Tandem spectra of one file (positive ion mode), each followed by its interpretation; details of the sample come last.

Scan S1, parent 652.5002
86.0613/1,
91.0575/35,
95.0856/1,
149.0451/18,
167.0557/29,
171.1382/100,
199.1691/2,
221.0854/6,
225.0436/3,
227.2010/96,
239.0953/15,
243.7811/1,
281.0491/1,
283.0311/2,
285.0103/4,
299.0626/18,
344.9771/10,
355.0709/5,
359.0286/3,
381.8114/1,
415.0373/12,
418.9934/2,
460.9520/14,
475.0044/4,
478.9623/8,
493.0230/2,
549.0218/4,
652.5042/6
Unassigned. tR 711 s.

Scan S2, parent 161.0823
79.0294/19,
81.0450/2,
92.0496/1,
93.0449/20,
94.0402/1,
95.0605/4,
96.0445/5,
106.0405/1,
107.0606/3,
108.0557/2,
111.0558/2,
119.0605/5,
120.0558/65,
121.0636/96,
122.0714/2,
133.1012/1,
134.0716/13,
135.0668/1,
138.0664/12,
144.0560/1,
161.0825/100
The ion is C8H9N4+. (p = 1.00). tR 712 s.
Assigned peaks: m/z 79.0294 C4H3N2+ (loss of C4H6N2); m/z 93.0449 C5H5N2+ (loss of C3H4N2); m/z 119.0605 C7H7N2+ (loss of CH2N2); m/z 120.0558 C6H6N3+ (loss of C2H3N); m/z 121.0636 C6H7N3+•; m/z 134.0716 C7H8N3+ (loss of HCN); m/z 161.0825 C8H9N4+ precursor

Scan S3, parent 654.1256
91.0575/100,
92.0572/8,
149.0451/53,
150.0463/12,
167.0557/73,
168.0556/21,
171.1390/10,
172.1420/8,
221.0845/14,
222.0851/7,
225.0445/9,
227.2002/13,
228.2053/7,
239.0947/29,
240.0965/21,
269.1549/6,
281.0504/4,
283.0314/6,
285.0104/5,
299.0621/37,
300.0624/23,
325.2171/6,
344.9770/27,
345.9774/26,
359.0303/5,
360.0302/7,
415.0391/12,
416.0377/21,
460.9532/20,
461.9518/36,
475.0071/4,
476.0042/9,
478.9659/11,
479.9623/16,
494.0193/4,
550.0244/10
Unassigned. tR 712 s.

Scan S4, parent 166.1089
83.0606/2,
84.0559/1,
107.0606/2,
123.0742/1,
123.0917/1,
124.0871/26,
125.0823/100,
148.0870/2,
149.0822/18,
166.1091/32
The ion is C7H12N5+. (p = 1.00). tR 712 s.
Assigned peaks: m/z 124.0871 C6H10N3+ (loss of CH2N2); m/z 125.0823 C5H9N4+ (loss of C2H3N); m/z 149.0822 C7H9N4+ (loss of NH3); m/z 166.1091 C7H12N5+ precursor

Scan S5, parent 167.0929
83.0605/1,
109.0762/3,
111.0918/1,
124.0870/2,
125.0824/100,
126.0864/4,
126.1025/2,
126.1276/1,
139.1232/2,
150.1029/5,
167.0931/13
Likely formula C7H10N4O ([M+H]+, ion C7H11N4O+). Class: Organonitrogen compounds. (p = 0.95). tR 713 s.
Assigned peaks: m/z 125.0824 C5H9N4+ (loss of C2H2O); m/z 167.0931 C7H11N4O+ precursor
Ranked candidates for C7H10N4O [M+H]+: CC(=O)Nc1nc(C)nc(C)n1 (in silico): 0.06; CC(=O)Nc1nnc(C)c(C)n1 (in silico): 0.05; N-[6-(methylamino)pyrimidin-4-yl]acetamide, CNc1cc(NC(C)=O)ncn1: 0.04; other: 0.85

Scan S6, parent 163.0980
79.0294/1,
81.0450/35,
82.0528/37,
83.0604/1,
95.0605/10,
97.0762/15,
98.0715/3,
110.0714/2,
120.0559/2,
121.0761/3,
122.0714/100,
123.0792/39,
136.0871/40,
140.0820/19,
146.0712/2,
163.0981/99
The ion is C8H11N4+. (p = 1.00). tR 714 s.
Assigned peaks: m/z 81.0450 C4H5N2+ (loss of C4H6N2); m/z 95.0605 C5H7N2+ (loss of C3H4N2); m/z 97.0762 C5H9N2+ (loss of C3H2N2); m/z 122.0714 C6H8N3+ (loss of C2H3N); m/z 123.0792 C6H9N3+•; m/z 136.0871 C7H10N3+ (loss of HCN); m/z 163.0981 C8H11N4+ precursor

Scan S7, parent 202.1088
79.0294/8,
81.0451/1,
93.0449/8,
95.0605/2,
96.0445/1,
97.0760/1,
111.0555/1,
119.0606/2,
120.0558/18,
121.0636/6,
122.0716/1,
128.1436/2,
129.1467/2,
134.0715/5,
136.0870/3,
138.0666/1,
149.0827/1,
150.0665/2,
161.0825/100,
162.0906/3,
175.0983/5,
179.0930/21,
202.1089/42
The ion is C10H12N5+. (p = 0.99). tR 715 s.
Assigned peaks: m/z 79.0294 C4H3N2+; m/z 93.0449 C5H5N2+; m/z 120.0558 C6H6N3+ (loss of C4H6N2); m/z 134.0715 C7H8N3+ (loss of C3H4N2); m/z 161.0825 C8H9N4+ (loss of C2H3N); m/z 175.0983 C9H11N4+ (loss of HCN); m/z 202.1089 C10H12N5+ precursor

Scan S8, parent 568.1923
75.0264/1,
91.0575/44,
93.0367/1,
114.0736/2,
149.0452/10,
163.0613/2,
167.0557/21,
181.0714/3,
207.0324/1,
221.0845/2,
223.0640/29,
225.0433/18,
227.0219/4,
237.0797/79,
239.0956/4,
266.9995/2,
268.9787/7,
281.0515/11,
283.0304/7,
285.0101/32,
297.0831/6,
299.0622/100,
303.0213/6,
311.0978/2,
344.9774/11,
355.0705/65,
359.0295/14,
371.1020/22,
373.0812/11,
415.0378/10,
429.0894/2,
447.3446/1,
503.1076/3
Unknown. tR 715 s.

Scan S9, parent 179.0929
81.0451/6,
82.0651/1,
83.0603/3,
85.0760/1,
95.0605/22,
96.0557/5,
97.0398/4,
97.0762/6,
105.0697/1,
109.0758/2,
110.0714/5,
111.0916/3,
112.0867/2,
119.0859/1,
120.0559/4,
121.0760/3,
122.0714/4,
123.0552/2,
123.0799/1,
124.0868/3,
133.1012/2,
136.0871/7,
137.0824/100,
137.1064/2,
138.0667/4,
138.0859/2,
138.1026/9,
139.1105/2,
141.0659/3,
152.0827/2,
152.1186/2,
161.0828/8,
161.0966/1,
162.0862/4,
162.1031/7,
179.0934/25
The ion is C8H11N4O+. (p = 0.96). tR 716 s.
Assigned peaks: m/z 81.0451 C4H5N2+ (loss of C4H6N2O); m/z 95.0605 C5H7N2+ (loss of C3H4N2O); m/z 96.0557 C4H6N3+ (loss of C4H5NO); m/z 97.0398 C4H5N2O+ (loss of C4H6N2); m/z 97.0762 C5H9N2+ (loss of C3H2N2O); m/z 110.0714 C5H8N3+ (loss of C3H3NO); m/z 120.0559 C6H6N3+ (loss of C2H5NO); m/z 136.0871 C7H10N3+ (loss of HNCO); m/z 137.0824 C6H9N4+ (loss of C2H2O); m/z 138.0667 C6H8N3O+ (loss of C2H3N); m/z 161.0828 C8H9N4+ (loss of H2O); m/z 179.0934 C8H11N4O+ precursor

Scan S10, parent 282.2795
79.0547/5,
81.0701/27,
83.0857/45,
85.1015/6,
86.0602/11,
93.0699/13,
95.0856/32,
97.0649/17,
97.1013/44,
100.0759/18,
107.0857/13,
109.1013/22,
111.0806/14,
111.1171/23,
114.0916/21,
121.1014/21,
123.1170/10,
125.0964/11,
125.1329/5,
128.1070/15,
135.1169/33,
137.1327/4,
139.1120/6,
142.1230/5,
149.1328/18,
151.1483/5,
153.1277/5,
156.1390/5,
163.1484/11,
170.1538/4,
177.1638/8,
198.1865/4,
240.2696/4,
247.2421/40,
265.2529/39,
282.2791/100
The ion is C18H36NO+. Class: Fatty Acyls. (p = 1.00). tR 717 s.
Assigned peaks: m/z 79.0547 C6H7+; m/z 81.0701 C6H9+; m/z 83.0857 C6H11+; m/z 85.1015 C6H13+; m/z 86.0602 C4H8NO+; m/z 93.0699 C7H9+; m/z 95.0856 C7H11+; m/z 97.0649 C6H9O+; m/z 97.1013 C7H13+; m/z 100.0759 C5H10NO+; m/z 107.0857 C8H11+; m/z 109.1013 C8H13+; m/z 111.0806 C7H11O+; m/z 111.1171 C8H15+; m/z 114.0916 C6H12NO+; m/z 121.1014 C9H13+; m/z 123.1170 C9H15+; m/z 125.0964 C8H13O+; m/z 125.1329 C9H17+; m/z 128.1070 C7H14NO+; m/z 135.1169 C10H15+; m/z 137.1327 C10H17+; m/z 139.1120 C9H15O+; m/z 142.1230 C8H16NO+; m/z 149.1328 C11H17+; m/z 151.1483 C11H19+; m/z 153.1277 C10H17O+; m/z 156.1390 C9H18NO+; m/z 170.1538 C10H20NO+; m/z 240.2696 C16H34N+ (loss of C2H2O); m/z 247.2421 C18H31+ (loss of H2O + NH3); m/z 265.2529 C18H33O+ (loss of NH3); m/z 282.2791 C18H36NO+ precursor

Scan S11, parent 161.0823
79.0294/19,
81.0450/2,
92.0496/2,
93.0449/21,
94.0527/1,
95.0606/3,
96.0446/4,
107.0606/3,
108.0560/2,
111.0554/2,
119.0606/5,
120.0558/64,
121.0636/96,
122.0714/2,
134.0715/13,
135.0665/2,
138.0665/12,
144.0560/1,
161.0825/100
The ion is C8H9N4+. (p = 1.00). tR 718 s.
Assigned peaks: m/z 79.0294 C4H3N2+ (loss of C4H6N2); m/z 93.0449 C5H5N2+ (loss of C3H4N2); m/z 119.0606 C7H7N2+ (loss of CH2N2); m/z 120.0558 C6H6N3+ (loss of C2H3N); m/z 121.0636 C6H7N3+•; m/z 134.0715 C7H8N3+ (loss of HCN); m/z 161.0825 C8H9N4+ precursor

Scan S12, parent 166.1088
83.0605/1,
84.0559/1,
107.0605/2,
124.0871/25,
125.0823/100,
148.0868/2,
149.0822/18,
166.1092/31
The ion is C7H12N5+. (p = 1.00). tR 718 s.
Assigned peaks: m/z 124.0871 C6H10N3+ (loss of CH2N2); m/z 125.0823 C5H9N4+ (loss of C2H3N); m/z 149.0822 C7H9N4+ (loss of NH3); m/z 166.1092 C7H12N5+ precursor

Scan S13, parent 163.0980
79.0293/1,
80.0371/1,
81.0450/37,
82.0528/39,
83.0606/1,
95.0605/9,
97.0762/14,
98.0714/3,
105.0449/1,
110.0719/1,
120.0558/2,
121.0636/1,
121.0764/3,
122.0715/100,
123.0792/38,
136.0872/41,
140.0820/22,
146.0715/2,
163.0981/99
The ion is C8H11N4+. (p = 1.00). tR 720 s.
Assigned peaks: m/z 81.0450 C4H5N2+ (loss of C4H6N2); m/z 95.0605 C5H7N2+ (loss of C3H4N2); m/z 97.0762 C5H9N2+ (loss of C3H2N2); m/z 122.0715 C6H8N3+ (loss of C2H3N); m/z 123.0792 C6H9N3+•; m/z 136.0872 C7H10N3+ (loss of HCN); m/z 163.0981 C8H11N4+ precursor

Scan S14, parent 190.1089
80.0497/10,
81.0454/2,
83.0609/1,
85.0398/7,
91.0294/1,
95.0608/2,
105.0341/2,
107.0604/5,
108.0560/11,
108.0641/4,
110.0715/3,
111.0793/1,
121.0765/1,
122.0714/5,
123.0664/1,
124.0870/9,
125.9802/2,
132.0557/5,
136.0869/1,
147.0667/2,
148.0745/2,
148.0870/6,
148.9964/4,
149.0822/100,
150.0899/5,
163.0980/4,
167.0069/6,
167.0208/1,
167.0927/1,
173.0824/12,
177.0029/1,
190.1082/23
The ion is C9H12N5+. (p = 0.99). tR 721 s.
Assigned peaks: m/z 80.0497 C5H6N+; m/z 107.0604 C6H7N2+ (loss of C3H5N3); m/z 108.0560 C5H6N3+ (loss of C4H6N2); m/z 122.0714 C6H8N3+ (loss of C3H4N2); m/z 124.0870 C6H10N3+ (loss of C3H2N2); m/z 132.0557 C7H6N3+ (loss of C2H6N2); m/z 148.0870 C8H10N3+ (loss of CH2N2); m/z 149.0822 C7H9N4+ (loss of C2H3N); m/z 163.0980 C8H11N4+ (loss of HCN); m/z 173.0824 C9H9N4+ (loss of NH3); m/z 190.1082 C9H12N5+ precursor

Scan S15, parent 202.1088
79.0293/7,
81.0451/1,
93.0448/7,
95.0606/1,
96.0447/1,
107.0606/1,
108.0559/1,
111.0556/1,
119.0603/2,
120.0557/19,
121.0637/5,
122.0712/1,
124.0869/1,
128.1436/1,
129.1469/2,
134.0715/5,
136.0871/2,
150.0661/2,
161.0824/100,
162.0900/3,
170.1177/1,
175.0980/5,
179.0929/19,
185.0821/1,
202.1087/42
The ion is C10H12N5+. (p = 0.99). tR 722 s.
Assigned peaks: m/z 79.0293 C4H3N2+; m/z 93.0448 C5H5N2+; m/z 120.0557 C6H6N3+ (loss of C4H6N2); m/z 134.0715 C7H8N3+ (loss of C3H4N2); m/z 161.0824 C8H9N4+ (loss of C2H3N); m/z 175.0980 C9H11N4+ (loss of HCN); m/z 202.1087 C10H12N5+ precursor

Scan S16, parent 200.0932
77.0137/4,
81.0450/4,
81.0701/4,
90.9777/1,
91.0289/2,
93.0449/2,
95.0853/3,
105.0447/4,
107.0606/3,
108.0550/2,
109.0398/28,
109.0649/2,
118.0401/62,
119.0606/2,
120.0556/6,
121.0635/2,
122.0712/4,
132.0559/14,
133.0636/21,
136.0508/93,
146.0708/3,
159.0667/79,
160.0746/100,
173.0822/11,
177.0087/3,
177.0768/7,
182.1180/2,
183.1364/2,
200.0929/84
The ion is C10H10N5+. (p = 0.93). tR 724 s.
Assigned peaks: m/z 105.0447 C6H5N2+ (loss of C4H5N3); m/z 118.0401 C6H4N3+ (loss of C4H6N2); m/z 120.0556 C6H6N3+ (loss of C4H4N2); m/z 122.0712 C6H8N3+ (loss of C4H2N2); m/z 132.0559 C7H6N3+ (loss of C3H4N2); m/z 133.0636 C7H7N3+•; m/z 159.0667 C8H7N4+ (loss of C2H3N); m/z 160.0746 C8H8N4+•; m/z 173.0822 C9H9N4+ (loss of HCN); m/z 200.0929 C10H10N5+ precursor

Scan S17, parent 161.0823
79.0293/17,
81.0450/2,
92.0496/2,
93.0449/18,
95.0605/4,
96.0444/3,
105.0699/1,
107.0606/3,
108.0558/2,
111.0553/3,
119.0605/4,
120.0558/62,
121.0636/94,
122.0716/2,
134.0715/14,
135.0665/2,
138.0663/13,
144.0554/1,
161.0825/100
The ion is C8H9N4+. (p = 1.00). tR 724 s.
Assigned peaks: m/z 79.0293 C4H3N2+ (loss of C4H6N2); m/z 93.0449 C5H5N2+ (loss of C3H4N2); m/z 119.0605 C7H7N2+ (loss of CH2N2); m/z 120.0558 C6H6N3+ (loss of C2H3N); m/z 121.0636 C6H7N3+•; m/z 134.0715 C7H8N3+ (loss of HCN); m/z 161.0825 C8H9N4+ precursor

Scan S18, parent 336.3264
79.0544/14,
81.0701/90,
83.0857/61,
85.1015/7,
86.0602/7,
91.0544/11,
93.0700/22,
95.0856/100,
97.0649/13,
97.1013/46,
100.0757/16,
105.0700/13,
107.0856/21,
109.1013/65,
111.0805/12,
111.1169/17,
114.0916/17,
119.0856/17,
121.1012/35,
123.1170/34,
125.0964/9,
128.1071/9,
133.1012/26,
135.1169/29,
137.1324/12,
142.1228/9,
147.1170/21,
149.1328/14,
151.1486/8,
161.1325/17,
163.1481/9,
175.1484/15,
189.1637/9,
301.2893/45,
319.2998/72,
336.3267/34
Likely formula C22H41NO ([M+H]+, ion C22H42NO+). (p = 0.95). tR 725 s.
Assigned peaks: m/z 79.0544 C6H7+; m/z 81.0701 C6H9+; m/z 83.0857 C6H11+; m/z 85.1015 C6H13+; m/z 86.0602 C4H8NO+; m/z 91.0544 C7H7+; m/z 93.0700 C7H9+; m/z 95.0856 C7H11+; m/z 97.0649 C6H9O+; m/z 97.1013 C7H13+; m/z 100.0757 C5H10NO+; m/z 105.0700 C8H9+; m/z 107.0856 C8H11+; m/z 109.1013 C8H13+; m/z 111.0805 C7H11O+; m/z 111.1169 C8H15+; m/z 114.0916 C6H12NO+; m/z 119.0856 C9H11+; m/z 121.1012 C9H13+; m/z 123.1170 C9H15+; m/z 125.0964 C8H13O+; m/z 128.1071 C7H14NO+; m/z 133.1012 C10H13+; m/z 135.1169 C10H15+; m/z 137.1324 C10H17+; m/z 142.1228 C8H16NO+; m/z 147.1170 C11H15+; m/z 149.1328 C11H17+; m/z 151.1486 C11H19+; m/z 161.1325 C12H17+; m/z 163.1481 C12H19+; m/z 175.1484 C13H19+; m/z 301.2893 C22H37+ (loss of H2O + NH3); m/z 319.2998 C22H39O+ (loss of NH3); m/z 336.3267 C22H42NO+ precursor

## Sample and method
Source given for the study: environmental samples
Instrument: Q Exactive
Study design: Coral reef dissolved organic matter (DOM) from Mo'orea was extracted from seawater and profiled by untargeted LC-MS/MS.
Setting: coral reef, Mo'orea
Method: Q Exactive LC-MS/MS, PPL extract
Material: seawater DOM (PPL extract)
Project: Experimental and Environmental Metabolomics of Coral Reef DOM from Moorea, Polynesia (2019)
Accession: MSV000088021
